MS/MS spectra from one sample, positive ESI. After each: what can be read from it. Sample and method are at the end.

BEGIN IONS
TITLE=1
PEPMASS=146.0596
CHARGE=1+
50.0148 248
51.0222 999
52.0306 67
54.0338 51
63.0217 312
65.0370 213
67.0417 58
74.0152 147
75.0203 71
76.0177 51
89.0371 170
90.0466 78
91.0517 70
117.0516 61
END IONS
Ion formula C9H8NO+; adduct and structure open. Retention 69 s.
Fragment ions: 51.0222 C4H3+ | 54.0338 C3H4N+ | 63.0217 C5H3+ | 65.0370 C5H5+ | 89.0371 C7H5+

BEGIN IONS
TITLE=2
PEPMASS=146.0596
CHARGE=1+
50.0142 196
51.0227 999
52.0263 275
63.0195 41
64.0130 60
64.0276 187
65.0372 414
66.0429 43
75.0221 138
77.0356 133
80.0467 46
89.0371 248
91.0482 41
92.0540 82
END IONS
Ion formula C9H8NO+; adduct and structure open. Retention 69 s.
Fragment ions: 51.0227 C4H3+ | 65.0372 C5H5+ | 89.0371 C7H5+

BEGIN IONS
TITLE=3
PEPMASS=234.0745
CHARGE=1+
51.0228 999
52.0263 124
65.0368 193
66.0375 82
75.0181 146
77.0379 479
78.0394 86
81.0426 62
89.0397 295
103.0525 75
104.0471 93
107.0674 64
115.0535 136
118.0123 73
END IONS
Ion formula C12H12NO4+; adduct and structure open. Retention 70 s.
Fragment ions: 51.0228 C4H3+ | 65.0368 C5H5+ | 77.0379 C6H5+ | 89.0397 C7H5+ | 103.0525 C8H7+ | 115.0535 C9H7+ | 118.0123 C3H4NO4+

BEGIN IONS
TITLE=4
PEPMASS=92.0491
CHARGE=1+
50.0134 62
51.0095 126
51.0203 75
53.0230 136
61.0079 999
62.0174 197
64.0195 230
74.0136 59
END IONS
Ion formula C6H6N+; adduct and structure open. Retention 76 s.
Fragment ions: 64.0195 C4H2N+

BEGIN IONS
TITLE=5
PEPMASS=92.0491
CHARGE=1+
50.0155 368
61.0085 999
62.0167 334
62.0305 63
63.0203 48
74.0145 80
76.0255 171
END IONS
Ion formula C6H6N+; adduct and structure open. Retention 77 s.

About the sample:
Organism: Antarctic bacteria
Instrument: Agilent QTOF
Medium: ISP2
Study: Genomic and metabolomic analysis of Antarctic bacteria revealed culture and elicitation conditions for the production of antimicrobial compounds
